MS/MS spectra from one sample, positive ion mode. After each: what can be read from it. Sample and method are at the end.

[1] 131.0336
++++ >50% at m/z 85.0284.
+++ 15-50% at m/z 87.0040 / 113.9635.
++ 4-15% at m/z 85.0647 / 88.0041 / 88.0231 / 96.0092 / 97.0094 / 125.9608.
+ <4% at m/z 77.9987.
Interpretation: Ion C5H7O4+, likely [M+H]+ of C5H6O4; structure open. RT 0.9 min.
Candidates for C5H6O4 [M+H]+, with the chance of each: Acetylpyruvic acid, CC(=O)CC(=O)C(=O)O 15%; Citraconic acid, CC(=CC(=O)O)C(=O)O 12%; O=C1CCC(C(=O)O)O1 8%; dioxepane-3,7-dione, O=C1CCCC(=O)OO1 7%; something else 58%

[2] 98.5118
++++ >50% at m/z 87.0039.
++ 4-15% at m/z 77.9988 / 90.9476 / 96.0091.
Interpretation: Unknown. RT 1.0 min.

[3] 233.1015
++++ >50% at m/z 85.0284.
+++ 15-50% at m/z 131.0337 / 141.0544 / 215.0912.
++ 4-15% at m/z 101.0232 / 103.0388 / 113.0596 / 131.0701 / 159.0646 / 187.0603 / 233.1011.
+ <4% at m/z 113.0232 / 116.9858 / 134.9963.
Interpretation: Peaks explained: 141.0544 C7H9O3+, 85.0284 C4H5O2+. Composition C10H17O6+; not identified further. RT 1.2 min.

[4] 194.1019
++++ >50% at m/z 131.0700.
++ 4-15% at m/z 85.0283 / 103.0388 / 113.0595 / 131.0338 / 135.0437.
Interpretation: Fragment formulas: 131.0700 C6H11O3+, 131.0338 C5H7O4+, 113.0595 C6H9O2+, 103.0388 C4H7O3+, 85.0283 C4H5O2+. Composition C7H16NO5+; not identified further. RT 1.2 min.

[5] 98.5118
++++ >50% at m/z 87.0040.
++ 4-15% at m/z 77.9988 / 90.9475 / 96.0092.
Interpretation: No confident match or formula. RT 1.2 min.

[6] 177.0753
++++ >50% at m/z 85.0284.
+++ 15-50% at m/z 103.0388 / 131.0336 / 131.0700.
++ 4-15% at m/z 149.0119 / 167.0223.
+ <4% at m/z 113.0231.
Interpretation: Ion C7H13O5+, likely [M+H]+ of C7H12O5; structure open. RT 1.2 min.

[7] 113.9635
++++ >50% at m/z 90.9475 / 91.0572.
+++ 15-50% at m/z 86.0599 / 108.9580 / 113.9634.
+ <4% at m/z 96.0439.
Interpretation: Not annotated. RT 1.3 min.

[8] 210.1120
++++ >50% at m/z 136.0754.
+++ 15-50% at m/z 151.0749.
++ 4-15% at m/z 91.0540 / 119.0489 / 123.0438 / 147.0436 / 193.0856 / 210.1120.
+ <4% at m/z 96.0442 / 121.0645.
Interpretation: Losses: C3H6O2 (methyl acetate or propionic acid) to 136.0754. Marker ions: 136.0754 tyrosine immonium. Level 2: Tyrosine ethyl ester | C11H15NO3 | [M+H]+ | CCOC(=O)C(N)Cc1ccc(O)cc1 Isomers are not excluded. RT 1.3 min.

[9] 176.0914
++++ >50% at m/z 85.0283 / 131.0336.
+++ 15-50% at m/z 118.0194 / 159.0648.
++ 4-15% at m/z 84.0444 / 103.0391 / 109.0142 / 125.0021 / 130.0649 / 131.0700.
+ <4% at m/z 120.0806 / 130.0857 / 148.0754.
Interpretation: Assigned ions: 159.0648 C7H11O4+, 131.0336 C5H7O4+, 103.0391 C4H7O3+, 85.0283 C4H5O2+. Composition C7H14NO4+; not identified further. RT 1.4 min.
Candidates for C7H10O4 [M+NH4]+, with the chance of each: ethyl 5-oxooxolane-2-carboxylate, CCOC(=O)C1CCC(=O)O1 17%; something else 83%

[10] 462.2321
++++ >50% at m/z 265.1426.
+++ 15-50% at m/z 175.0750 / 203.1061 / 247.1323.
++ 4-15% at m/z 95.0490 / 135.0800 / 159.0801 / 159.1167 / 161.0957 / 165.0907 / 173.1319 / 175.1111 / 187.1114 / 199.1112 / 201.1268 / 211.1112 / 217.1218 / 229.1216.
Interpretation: Peaks explained: 265.1426 C15H21O4+, 247.1323 C15H19O3+. Ion C21H36NO10+, likely [M+NH4]+ of C21H32O10; structure open. Class: Prenol lipids. RT 1.4 min.
Candidates for C21H32O10 [M+NH4]+, with the chance of each: dihydrophaseic acid 4-O-glucoside, CC(C=CC1(O)C2(C)COC1(C)CC(OC1OC(CO)C(O)C(O)C1O)C2)=CC(=O)O 27%; CC1C2(OC3OC(CO)C(O)C(O)C3O)CC34CC(=O)OC3(CC(O)C4C)C1(C)CO2 5%; something else 68%

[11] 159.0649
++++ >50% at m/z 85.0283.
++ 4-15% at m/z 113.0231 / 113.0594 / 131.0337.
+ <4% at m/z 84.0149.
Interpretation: Assigned ions: 131.0337 C5H7O4+, 113.0594 C6H9O2+, 113.0231 C5H5O3+, 85.0283 C4H5O2+. Composition C7H11O4+; not identified further. Possibly an in-source product of scan 9. RT 1.4 min.

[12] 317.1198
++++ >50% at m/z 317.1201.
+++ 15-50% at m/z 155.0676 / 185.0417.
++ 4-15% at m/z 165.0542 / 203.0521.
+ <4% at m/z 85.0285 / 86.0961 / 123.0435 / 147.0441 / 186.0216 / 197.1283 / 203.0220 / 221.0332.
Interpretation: Fragments: 185.0417 C6H10NaO5+, 155.0676 C6H12NaO3+. Ion C12H22NaO8+, likely [M+Na]+ of C12H22O8; structure open. RT 1.4 min.

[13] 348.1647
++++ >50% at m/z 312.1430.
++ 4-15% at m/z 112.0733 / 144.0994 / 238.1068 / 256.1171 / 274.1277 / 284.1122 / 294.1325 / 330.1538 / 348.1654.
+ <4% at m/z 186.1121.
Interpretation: Assigned ions: 312.1430 C15H22NO6+, 284.1122 C13H18NO6+, 238.1068 C12H16NO4+. Composition C15H26NO8+; not identified further. RT 1.5 min.

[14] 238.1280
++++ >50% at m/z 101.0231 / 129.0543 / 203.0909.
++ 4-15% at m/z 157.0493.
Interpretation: Composition C9H20NO6+; not identified further. RT 1.5 min.

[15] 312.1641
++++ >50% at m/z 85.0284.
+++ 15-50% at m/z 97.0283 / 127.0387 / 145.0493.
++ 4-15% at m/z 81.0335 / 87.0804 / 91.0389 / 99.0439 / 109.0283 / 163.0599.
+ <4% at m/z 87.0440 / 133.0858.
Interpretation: Ion C12H26NO8+, likely [M+NH4]+ of C12H22O8; structure open. RT 1.5 min.

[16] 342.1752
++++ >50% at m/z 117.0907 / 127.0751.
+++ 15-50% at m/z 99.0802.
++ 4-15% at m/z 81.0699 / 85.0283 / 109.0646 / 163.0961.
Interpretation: Fragments: 163.0961 C7H15O4+, 127.0751 C7H11O2+, 117.0907 C6H13O2+, 99.0802 C6H11O+. Ion C13H28NO9+, likely [M+NH4]+ of C13H24O9; structure open. RT 1.5 min.

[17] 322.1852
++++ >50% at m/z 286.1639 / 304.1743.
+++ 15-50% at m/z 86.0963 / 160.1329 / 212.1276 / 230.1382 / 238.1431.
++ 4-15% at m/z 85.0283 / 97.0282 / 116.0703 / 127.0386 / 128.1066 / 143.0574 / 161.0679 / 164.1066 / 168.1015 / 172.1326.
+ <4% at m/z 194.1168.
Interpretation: Assigned ions: 304.1743 C14H26NO6+, 286.1639 C14H24NO5+, 160.1329 C8H18NO2+, 86.0963 C5H12N+. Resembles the [M+H]+ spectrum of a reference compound (CC(C)CC(NC(C=O)C(O)C(O)C(O)CO)C(=O)O, m/z 294.1547); the precursor differs by +C2H4. That gives C14H27NO7 ([M+H]+). Treat the relationship as a lead only. RT 1.7 min.

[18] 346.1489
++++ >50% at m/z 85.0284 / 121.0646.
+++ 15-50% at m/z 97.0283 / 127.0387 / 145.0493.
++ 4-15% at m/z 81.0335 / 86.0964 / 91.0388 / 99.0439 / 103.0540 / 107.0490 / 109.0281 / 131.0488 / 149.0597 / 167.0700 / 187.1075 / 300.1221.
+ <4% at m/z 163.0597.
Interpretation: Peaks explained: 145.0493 C6H9O4+, 121.0646 C8H9O+, 85.0284 C4H5O2+. Composition C15H24NO8+; not identified further. RT 1.7 min.

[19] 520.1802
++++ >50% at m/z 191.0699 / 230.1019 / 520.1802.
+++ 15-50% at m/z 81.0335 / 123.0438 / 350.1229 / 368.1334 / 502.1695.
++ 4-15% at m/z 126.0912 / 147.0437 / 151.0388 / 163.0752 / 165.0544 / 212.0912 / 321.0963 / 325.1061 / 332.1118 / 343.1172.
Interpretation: Peaks explained: 368.1334 C17H22NO8+, 350.1229 C17H20NO7+, 230.1019 C10H16NO5+, 191.0699 C11H11O3+. Composition C25H30NO11+; not identified further. RT 1.8 min.

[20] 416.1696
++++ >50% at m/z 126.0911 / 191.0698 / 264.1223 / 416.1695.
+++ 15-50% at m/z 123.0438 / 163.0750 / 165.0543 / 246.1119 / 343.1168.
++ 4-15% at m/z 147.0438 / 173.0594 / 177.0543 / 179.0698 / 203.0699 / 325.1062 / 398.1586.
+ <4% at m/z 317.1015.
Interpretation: Fragments: 264.1223 C14H18NO4+, 191.0698 C11H11O3+, 126.0911 C7H12NO+. Composition C22H26NO7+; not identified further. RT 1.8 min.

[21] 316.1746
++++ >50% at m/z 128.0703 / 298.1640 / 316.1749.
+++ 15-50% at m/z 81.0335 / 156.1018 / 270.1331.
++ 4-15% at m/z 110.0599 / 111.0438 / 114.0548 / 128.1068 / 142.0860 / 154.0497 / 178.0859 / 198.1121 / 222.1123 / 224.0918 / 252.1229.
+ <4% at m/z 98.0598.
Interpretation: Peaks explained: 298.1640 C15H24NO5+, 128.0703 C6H10NO2+. Best ion formula, uncertain: C15H26NO6+. RT 1.9 min.

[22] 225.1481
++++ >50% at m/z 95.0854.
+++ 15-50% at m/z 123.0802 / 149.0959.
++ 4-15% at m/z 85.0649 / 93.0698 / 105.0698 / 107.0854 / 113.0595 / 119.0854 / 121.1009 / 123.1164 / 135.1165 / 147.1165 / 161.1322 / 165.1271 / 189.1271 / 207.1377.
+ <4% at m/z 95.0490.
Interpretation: Fragment formulas: 149.0959 C10H13O+, 135.1165 C10H15+, 123.0802 C8H11O+, 119.0854 C9H11+, 95.0854 C7H11+, 85.0649 C5H9O+. Level 3: related to the [M+H-H2O]+ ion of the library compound, CC(=O)CCCCC(=O)CCCCC(=O)O, with +CH2 (+14.0157 Da). Ion formula C13H21O3+. Treat the relationship as a lead only. RT 1.9 min.

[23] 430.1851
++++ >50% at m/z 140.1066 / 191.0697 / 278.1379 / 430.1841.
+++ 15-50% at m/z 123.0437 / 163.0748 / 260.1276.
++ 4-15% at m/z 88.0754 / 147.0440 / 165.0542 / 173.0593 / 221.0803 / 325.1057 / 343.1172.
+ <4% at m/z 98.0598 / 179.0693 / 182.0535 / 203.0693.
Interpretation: Assigned ions: 191.0697 C11H11O3+, 140.1066 C8H14NO+. Ion C23H28NO7+, likely [M+H]+ of C23H27NO7; structure open. RT 1.9 min.

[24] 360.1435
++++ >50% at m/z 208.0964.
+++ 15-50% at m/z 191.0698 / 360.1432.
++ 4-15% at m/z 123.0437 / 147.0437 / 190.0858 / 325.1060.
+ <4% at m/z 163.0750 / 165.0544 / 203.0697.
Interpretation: Assigned ions: 208.0964 C11H14NO3+, 191.0698 C11H11O3+, 190.0858 C11H12NO2+, 123.0437 C7H7O2+. Ion C19H22NO6+, likely [M+H]+ of C19H21NO6; structure open. Class: Flavonoids. RT 1.9 min.
Candidates for C19H21NO6 [M+H]+, with the chance of each: Oc1ccc(C2Oc3cc(O)c(C4CCCN4)c(O)c3CC2O)cc1O (in silico) 12%; Oc1ccc(C2Oc3c(c(O)cc(O)c3C3CCCN3)CC2O)cc1O (in silico) 3%; something else 85%

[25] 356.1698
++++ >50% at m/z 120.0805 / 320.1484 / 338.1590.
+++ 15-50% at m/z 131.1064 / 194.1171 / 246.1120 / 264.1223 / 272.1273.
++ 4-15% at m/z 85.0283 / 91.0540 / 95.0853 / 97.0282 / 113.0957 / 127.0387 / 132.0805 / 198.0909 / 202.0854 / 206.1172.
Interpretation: Main product ions: 338.1590 C17H24NO6+, 320.1484 C17H22NO5+. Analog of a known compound (O=CC(NC(Cc1ccccc1)C(=O)O)C(O)C(O)C(O)CO); mass difference +28.0313, +C2H4. Likely C17H25NO7, observed as [M+H]+. The link is tentative. RT 1.9 min.

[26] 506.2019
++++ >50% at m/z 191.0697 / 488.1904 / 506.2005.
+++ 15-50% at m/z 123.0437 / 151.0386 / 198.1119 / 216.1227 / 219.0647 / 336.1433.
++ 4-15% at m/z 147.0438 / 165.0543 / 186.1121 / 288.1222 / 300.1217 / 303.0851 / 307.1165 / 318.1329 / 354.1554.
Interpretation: Peaks explained: 488.1904 C25H30NO9+, 336.1433 C17H22NO6+, 191.0697 C11H11O3+. Composition C25H32NO10+; not identified further. RT 2.0 min.

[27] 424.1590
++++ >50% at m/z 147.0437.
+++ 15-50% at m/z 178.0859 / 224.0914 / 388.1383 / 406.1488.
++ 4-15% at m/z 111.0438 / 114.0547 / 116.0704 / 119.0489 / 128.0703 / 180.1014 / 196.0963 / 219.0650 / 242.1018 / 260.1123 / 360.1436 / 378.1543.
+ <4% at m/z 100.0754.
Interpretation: Fragment formulas: 224.0914 C11H14NO4+, 147.0437 C9H7O2+. Ion C20H26NO9+, likely [M+H]+ of C20H25NO9; structure open. RT 2.0 min.
Candidates for C20H25NO9 [M+H]+, with the chance of each: O=C(C=Cc1ccc(O)cc1)OCC1OC(O)(CN2CCCC2C(=O)O)C(O)C1O (in silico) 10%; O=C(C=Cc1ccc(O)cc1)OC1COC(O)(CN2CCCC2C(=O)O)C(O)C1O (in silico) 4%; something else 86%

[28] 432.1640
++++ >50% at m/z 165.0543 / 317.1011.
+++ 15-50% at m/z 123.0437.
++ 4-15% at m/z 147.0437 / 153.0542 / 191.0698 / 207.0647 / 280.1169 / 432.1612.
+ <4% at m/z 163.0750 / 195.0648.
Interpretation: Best ion formula, uncertain: C22H26NO8+. RT 2.0 min.

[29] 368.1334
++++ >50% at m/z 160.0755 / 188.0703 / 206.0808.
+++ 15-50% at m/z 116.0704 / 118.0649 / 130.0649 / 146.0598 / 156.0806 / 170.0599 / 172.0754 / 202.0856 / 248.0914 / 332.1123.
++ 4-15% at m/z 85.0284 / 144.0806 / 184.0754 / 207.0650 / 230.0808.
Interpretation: Main product ions: 248.0914 C13H14NO4+, 206.0808 C11H12NO3+, 188.0703 C11H10NO2+, 160.0755 C10H10NO+. Composition C17H22NO8+; not identified further. RT 2.0 min.

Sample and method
Mass spectrometer: Q Exactive
Sample metadata: extract: methanol-water (1:1); method: C18 reverse phase, ESI positive, Q Exactive; material: wine stain extract; run type: standard
Study: phase2 1000 teeth
